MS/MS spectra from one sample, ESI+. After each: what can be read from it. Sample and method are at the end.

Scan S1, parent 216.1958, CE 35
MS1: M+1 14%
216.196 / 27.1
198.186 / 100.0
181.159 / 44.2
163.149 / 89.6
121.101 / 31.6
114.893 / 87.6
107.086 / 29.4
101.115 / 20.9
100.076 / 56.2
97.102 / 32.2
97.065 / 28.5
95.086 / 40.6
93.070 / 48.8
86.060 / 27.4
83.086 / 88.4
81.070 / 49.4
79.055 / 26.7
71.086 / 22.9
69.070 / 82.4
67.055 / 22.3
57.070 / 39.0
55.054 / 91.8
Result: The ion is C12H26NO2+. Observed at 1.3 min.
Peak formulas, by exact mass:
- 55.054: C4H7+
- 57.070: C4H9+
- 67.055: C5H7+
- 69.070: C5H9+
- 71.086: C5H11+
- 79.055: C6H7+
- 81.070: C6H9+
- 83.086: C6H11+
- 86.060: C4H8NO+
- 93.070: C7H9+
- 95.086: C7H11+
- 97.065: C6H9O+
- 97.102: C7H13+
- 100.076: C5H10NO+
- 107.086: C8H11+
- 121.101: C9H13+ (C3H13NO2 lost)
- 163.149: C12H19+ (2 H2O + NH3 lost)
- 181.159: C12H21O+ (H2O + NH3 lost)
- 198.186: C12H24NO+ (H2O lost)
- 216.196: precursor

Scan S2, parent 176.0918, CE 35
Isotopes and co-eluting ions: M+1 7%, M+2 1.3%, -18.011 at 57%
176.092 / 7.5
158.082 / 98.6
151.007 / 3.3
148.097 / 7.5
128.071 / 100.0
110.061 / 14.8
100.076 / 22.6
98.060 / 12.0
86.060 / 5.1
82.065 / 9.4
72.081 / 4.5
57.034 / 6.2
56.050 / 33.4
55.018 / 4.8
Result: Ion C7H14NO4+, likely [M+H]+ of C7H13NO4; structure open. Observed at 1.9 min.
Peak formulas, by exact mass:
- 55.018: C3H3O+
- 56.050: C3H6N+
- 57.034: C3H5O+
- 72.081: C4H10N+
- 82.065: C5H8N+ (C2H6O4 lost)
- 86.060: C4H8NO+ (C3H6O3 lost)
- 98.060: C5H8NO+ (C2H6O3 lost)
- 100.076: C5H10NO+ (C2H4O3 lost)
- 110.061: C6H8NO+ (CH6O3 lost)
- 128.071: C6H10NO2+ (CH4O2 lost)
- 148.097: C6H14NO3+ (CO lost)
- 158.082: C7H12NO3+ (H2O lost)
- 176.092: precursor

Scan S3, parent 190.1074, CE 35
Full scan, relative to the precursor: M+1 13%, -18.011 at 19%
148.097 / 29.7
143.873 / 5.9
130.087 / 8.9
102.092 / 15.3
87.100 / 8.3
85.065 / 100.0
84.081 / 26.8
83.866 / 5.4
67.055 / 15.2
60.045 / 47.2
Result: The ion is C8H16NO4+. Observed at 3.1 min.
Peak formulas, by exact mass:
- 60.045: C2H6NO+
- 67.055: C5H7+
- 84.081: C5H10N+
- 85.065: C5H9O+
- 102.092: C5H12NO+ (C3H4O3 lost)
- 130.087: C6H12NO2+ (C2H4O2 lost)
- 148.097: C6H14NO3+ (C2H2O lost)

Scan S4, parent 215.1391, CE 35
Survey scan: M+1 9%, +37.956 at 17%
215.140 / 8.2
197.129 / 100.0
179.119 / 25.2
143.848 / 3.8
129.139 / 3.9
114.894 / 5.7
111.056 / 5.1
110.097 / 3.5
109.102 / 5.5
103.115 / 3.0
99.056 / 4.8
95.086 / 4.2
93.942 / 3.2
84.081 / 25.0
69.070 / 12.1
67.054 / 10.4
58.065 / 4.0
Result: C10H18N2O3, [M+H]+: Dethiobiotin or an isomer (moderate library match). CC1NC(=O)NC1CCCCCC(=O)O. Compound class: Lipids and lipid-like molecules / Fatty Acyls. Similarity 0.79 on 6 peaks. Observed at 2.6 min.
Peak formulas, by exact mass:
- 67.054: C5H7+
- 69.070: C5H9+
- 95.086: C7H11+
- 99.056: C4H7N2O+
- 109.102: C8H13+
- 111.056: C5H7N2O+
- 179.119: C10H15N2O+ (2 H2O lost)
- 197.129: C10H17N2O2+ (H2O lost)
- 215.140: precursor

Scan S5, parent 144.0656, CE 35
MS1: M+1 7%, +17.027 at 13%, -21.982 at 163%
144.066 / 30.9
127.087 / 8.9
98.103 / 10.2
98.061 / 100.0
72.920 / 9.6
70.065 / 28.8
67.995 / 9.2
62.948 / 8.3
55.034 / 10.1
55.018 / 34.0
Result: The ion is C6H10NO3+. Observed at 6.2 min.
Peak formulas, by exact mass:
- 55.018: C3H3O+ (C3H7NO2 lost)
- 70.065: C4H8N+ (C2H2O3 lost)
- 98.061: C5H8NO+ (CH2O2 lost)
- 144.066: precursor
Ranked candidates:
- Aminoadipate, NC(CCCC(=O)O)C(=O)O as [M+H-H2O]+ 0.30
- O=C1CCCC(C(=O)O)N1 as [M+H]+ 0.05
- other 0.65

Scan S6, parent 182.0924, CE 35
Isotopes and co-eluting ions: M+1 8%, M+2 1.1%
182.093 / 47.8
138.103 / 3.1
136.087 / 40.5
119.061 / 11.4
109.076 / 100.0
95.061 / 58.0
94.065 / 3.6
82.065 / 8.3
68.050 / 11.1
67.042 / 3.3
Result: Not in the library, but it fragments like histidine (NC(Cc1cnc[nH]1)C(=O)O) offset by +26.0157 = +C2H2. Formula C8H11N3O2, [M+H]+. Treat the relationship as a lead only. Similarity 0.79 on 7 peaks. Observed at 6.2 min.
Peak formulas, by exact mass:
- 68.050: C4H6N+
- 82.065: C5H8N+
- 94.065: C6H8N+ (C2H4N2O2 lost)
- 95.061: C5H7N2+ (C3H5NO2 lost)
- 109.076: C6H9N2+ (C2H3NO2 lost)
- 119.061: C7H7N2+ (CH5NO2 lost)
- 136.087: C7H10N3+ (CH2O2 lost)
- 182.093: precursor

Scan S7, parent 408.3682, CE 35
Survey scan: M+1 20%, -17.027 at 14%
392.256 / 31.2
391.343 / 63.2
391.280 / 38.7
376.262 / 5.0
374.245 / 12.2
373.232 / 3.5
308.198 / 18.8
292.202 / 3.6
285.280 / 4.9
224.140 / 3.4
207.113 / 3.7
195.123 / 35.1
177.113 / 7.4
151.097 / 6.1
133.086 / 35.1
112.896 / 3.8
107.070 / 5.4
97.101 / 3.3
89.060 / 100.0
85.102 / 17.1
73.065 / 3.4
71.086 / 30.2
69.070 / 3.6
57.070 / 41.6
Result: Ion C22H50NO5+, likely [M+NH4]+ of C22H46O5; structure open. Class: Organooxygen compounds. Observed at 1.1 min.
Peak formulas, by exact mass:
- 57.070: C4H9+
- 71.086: C5H11+
- 85.102: C6H13+
- 107.070: C4H11O3+
- 151.097: C6H15O4+
- 195.123: C8H19O5+
- 391.343: C22H47O5+ (NH3 lost)
Ranked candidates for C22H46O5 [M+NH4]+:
- 2-[2-[2-(2-tetradecoxyethoxy)ethoxy]ethoxy]ethanol, CCCCCCCCCCCCCCOCCOCCOCCOCCO 0.52
- other 0.48

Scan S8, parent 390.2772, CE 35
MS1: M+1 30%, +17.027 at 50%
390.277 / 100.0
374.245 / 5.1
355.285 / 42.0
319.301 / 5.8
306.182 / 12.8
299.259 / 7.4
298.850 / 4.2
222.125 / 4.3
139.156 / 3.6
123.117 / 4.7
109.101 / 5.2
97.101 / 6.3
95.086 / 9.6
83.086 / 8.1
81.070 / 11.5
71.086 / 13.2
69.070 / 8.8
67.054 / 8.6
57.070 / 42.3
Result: The ion is C22H41KNO2+. This ion alone may not settle the call. Observed at 1.1 min.
Peak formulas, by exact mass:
- 57.070: C4H9+
- 67.054: C5H7+
- 69.070: C5H9+
- 71.086: C5H11+
- 81.070: C6H9+
- 83.086: C6H11+
- 95.086: C7H11+
- 97.101: C7H13+
- 109.101: C8H13+
- 123.117: C9H15+
- 319.301: C22H39O+ (H2KNO lost)
- 390.277: precursor

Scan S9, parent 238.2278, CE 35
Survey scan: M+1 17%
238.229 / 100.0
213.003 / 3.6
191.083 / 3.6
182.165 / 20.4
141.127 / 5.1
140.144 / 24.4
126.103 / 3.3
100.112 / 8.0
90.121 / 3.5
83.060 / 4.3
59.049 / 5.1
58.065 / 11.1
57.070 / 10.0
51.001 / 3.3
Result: The ion is C14H28N3+. Observed at 3.2 min.
Peak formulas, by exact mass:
- 57.070: C4H9+
- 58.065: C3H8N+
- 83.060: C4H7N2+
- 100.112: C6H14N+
- 126.103: C6H12N3+
- 140.144: C9H18N+ (C5H10N2 lost)
- 182.165: C10H20N3+ (C4H8 lost)
- 238.229: precursor

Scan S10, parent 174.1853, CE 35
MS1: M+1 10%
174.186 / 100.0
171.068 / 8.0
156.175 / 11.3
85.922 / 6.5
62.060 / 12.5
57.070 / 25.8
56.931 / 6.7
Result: Ion C10H24NO+, likely [M+H]+ of C10H23NO; structure open. Observed at 3.3 min.
Peak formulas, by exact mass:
- 57.070: C4H9+
- 62.060: C2H8NO+
- 156.175: C10H22N+ (H2O lost)
- 174.186: precursor
Ranked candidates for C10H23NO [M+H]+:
- 2-(dibutylamino)ethanol, CCCCN(CCO)CCCC 0.44
- 2-(6-methylheptylamino)ethanol, CC(C)CCCCCNCCO 0.06
- other 0.50

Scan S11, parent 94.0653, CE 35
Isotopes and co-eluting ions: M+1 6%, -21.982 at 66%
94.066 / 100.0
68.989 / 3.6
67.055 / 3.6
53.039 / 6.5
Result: The ion is C6H8N+. Observed at 9.8 min.
Peak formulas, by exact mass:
- 53.039: C4H5+ (C2H3N lost)
- 67.055: C5H7+ (HCN lost)
- 94.066: precursor

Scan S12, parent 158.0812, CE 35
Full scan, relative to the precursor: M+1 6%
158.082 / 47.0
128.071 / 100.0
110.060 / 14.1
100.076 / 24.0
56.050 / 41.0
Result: The ion is C7H12NO3+. Observed at 1.7 min.
Peak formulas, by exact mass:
- 56.050: C3H6N+
- 100.076: C5H10NO+ (C2H2O2 lost)
- 110.060: C6H8NO+ (CH4O2 lost)
- 128.071: C6H10NO2+ (CH2O lost)
- 158.082: precursor

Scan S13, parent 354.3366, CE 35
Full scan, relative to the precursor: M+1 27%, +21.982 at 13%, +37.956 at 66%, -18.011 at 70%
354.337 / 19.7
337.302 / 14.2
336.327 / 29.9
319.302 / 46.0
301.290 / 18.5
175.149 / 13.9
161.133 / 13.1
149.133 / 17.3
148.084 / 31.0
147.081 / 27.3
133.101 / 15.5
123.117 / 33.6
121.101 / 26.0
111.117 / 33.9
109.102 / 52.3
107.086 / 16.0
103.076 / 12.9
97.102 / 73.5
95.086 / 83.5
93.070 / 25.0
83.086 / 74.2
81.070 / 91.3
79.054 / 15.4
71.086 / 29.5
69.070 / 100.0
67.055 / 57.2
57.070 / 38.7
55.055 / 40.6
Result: The ion is C22H44NO2+. Observed at 1.1 min.
Peak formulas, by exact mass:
- 55.055: C4H7+
- 57.070: C4H9+
- 67.055: C5H7+
- 69.070: C5H9+
- 71.086: C5H11+
- 79.054: C6H7+
- 81.070: C6H9+
- 83.086: C6H11+
- 93.070: C7H9+
- 95.086: C7H11+
- 97.102: C7H13+
- 103.076: C5H11O2+
- 107.086: C8H11+
- 109.102: C8H13+
- 111.117: C8H15+
- 121.101: C9H13+
- 123.117: C9H15+
- 133.101: C10H13+
- 149.133: C11H17+
- 161.133: C12H17+
- 175.149: C13H19+
- 301.290: C22H37+ (2 H2O + NH3 lost)
- 319.302: C22H39O+ (H2O + NH3 lost)
- 336.327: C22H42NO+ (H2O lost)
- 354.337: precursor

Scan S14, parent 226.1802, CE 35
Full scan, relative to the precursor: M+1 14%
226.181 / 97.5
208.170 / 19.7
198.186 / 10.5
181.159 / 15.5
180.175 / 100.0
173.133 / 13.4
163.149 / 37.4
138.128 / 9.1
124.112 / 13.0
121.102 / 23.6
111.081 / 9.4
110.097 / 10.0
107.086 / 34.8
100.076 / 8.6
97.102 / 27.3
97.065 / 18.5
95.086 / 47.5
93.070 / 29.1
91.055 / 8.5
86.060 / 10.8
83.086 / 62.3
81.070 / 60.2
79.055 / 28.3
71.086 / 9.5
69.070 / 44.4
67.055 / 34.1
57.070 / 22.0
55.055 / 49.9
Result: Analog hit: FA 13:1;O2 | [M+H-H2O]+ | delta -0.9840 | +HN -O. That gives C13H24NO2+. Suggests O replaced by NH (such as acid to amide). The scaffold is a hypothesis. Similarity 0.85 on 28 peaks. Observed at 1.4 min.
Peak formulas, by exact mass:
- 55.055: C4H7+
- 57.070: C4H9+
- 67.055: C5H7+
- 69.070: C5H9+
- 71.086: C5H11+
- 79.055: C6H7+
- 81.070: C6H9+
- 83.086: C6H11+
- 93.070: C7H9+
- 95.086: C7H11+
- 97.065: C6H9O+
- 97.102: C7H13+
- 100.076: C5H10NO+
- 107.086: C8H11+
- 110.097: C7H12N+
- 111.081: C7H11O+
- 121.102: C9H13+
- 124.112: C8H14N+
- 138.128: C9H16N+ (C4H8O2 lost)
- 163.149: C12H19+ (CH5NO2 lost)
- 180.175: C12H22N+ (CH2O2 lost)
- 181.159: C12H21O+ (CH3NO lost)
- 226.181: precursor

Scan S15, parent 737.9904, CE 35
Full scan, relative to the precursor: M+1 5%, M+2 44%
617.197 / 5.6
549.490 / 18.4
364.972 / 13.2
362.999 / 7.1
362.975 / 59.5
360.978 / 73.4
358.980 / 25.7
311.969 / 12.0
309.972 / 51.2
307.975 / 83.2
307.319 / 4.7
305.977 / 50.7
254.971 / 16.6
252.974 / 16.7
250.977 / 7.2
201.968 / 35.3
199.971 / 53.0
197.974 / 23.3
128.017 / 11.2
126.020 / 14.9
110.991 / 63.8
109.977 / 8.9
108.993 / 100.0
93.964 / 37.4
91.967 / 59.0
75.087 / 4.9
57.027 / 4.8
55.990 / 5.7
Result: No confident match or formula. Observed at 1.9 min.

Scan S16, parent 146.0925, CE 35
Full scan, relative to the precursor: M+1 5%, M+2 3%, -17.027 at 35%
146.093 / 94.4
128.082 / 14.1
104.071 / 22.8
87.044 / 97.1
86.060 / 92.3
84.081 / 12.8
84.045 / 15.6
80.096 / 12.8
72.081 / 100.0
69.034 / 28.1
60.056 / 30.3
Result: Ion C5H12N3O2+, likely [M+H]+ of C5H11N3O2; structure open. Class: Carboxylic acids and derivatives. Observed at 6.3 min.
Peak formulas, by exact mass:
- 69.034: C4H5O+ (CH7N3O lost)
- 72.081: C4H10N+ (CH2N2O2 lost)
- 84.045: C4H6NO+ (CH6N2O lost)
- 86.060: C4H8NO+ (CH4N2O lost)
- 87.044: C4H7O2+ (CH5N3 lost)
- 104.071: C4H10NO2+ (CH2N2 lost)
- 128.082: C5H10N3O+ (H2O lost)
- 146.093: precursor
Ranked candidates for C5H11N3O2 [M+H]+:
- 4-guanidinobutanoic acid, NC(N)=NCCCC(=O)O 0.43
- 4-(hydrazinylmethylideneamino)butanoic acid, NN=CNCCCC(=O)O 0.09
- other 0.48

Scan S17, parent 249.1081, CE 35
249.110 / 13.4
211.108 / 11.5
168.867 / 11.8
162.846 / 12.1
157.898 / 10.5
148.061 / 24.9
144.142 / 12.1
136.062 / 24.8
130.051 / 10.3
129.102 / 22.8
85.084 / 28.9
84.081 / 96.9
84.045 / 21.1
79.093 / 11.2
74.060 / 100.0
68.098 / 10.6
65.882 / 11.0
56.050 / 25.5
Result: Ion C9H17N2O6+, likely [M+H]+ of C9H16N2O6; structure open. Class: Carboxylic acids and derivatives. Observed at 6.2 min.
Peak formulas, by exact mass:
- 56.050: C3H6N+
- 74.060: C3H8NO+
- 84.045: C4H6NO+
- 84.081: C5H10N+
- 129.102: C6H13N2O+
- 130.051: C5H8NO3+
- 148.061: C5H10NO4+
- 249.110: precursor
Ranked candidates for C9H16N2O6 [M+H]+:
- Thr-Glu, CC(O)C(N)C(=O)NC(CCC(=O)O)C(=O)O 0.52
- gamma-glutamylthreonine, CC(O)C(NC(=O)CCC(N)C(=O)O)C(=O)O 0.05
- other 0.43

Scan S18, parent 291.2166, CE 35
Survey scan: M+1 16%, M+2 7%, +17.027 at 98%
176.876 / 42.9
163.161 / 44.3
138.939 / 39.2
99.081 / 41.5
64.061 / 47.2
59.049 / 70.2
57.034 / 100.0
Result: The ion is C15H31O5+. Observed at 11.1 min.
Peak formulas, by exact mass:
- 57.034: C3H5O+
- 59.049: C3H7O+
- 99.081: C6H11O+
Ranked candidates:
- PPG (5), CC(O)COC(C)COC(C)COC(C)COC(C)CO as [M+H-H2O]+ 0.28
- 2-[2-[2-(2-prop-2-enoxypropoxy)propoxy]propoxy]propan-1-ol, C=CCOC(C)COC(C)COC(C)COC(C)CO as [M+H]+ 0.05
- other 0.67

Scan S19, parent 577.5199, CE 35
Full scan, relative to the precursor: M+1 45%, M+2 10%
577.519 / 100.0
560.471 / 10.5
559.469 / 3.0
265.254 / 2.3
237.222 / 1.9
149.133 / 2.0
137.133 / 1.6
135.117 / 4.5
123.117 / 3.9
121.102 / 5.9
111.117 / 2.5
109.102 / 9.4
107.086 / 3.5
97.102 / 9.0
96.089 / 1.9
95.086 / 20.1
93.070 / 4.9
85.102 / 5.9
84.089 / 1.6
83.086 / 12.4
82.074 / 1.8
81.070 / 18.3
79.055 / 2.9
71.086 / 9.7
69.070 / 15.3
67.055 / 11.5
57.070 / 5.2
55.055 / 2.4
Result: The ion is C37H69O4+. Class: Glycerolipids. Observed at 1.0 min.
Peak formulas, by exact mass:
- 55.055: C4H7+
- 57.070: C4H9+
- 67.055: C5H7+
- 69.070: C5H9+
- 71.086: C5H11+
- 79.055: C6H7+
- 81.070: C6H9+
- 83.086: C6H11+
- 85.102: C6H13+
- 93.070: C7H9+
- 95.086: C7H11+
- 97.102: C7H13+
- 107.086: C8H11+
- 109.102: C8H13+
- 111.117: C8H15+
- 121.102: C9H13+
- 123.117: C9H15+
- 135.117: C10H15+
- 137.133: C10H17+
- 149.133: C11H17+
- 237.222: C16H29O+
- 265.254: C18H33O+
- 577.519: precursor

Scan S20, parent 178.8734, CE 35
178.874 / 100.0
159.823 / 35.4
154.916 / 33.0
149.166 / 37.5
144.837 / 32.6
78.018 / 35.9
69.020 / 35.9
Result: Not annotated. Observed at 12.2 min.

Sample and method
Organism: Vibrio cholerae
Acquired on: Thermo Fusion Orbitrap
Study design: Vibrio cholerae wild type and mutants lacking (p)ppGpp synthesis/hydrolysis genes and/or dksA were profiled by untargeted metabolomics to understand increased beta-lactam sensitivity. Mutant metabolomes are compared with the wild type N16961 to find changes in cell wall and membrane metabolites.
Method: hilic pos
Material: bacterial cells
Strain: N16961 background
Genotype: wild type
Sample metadata: sample source: Bacterial origin
Project: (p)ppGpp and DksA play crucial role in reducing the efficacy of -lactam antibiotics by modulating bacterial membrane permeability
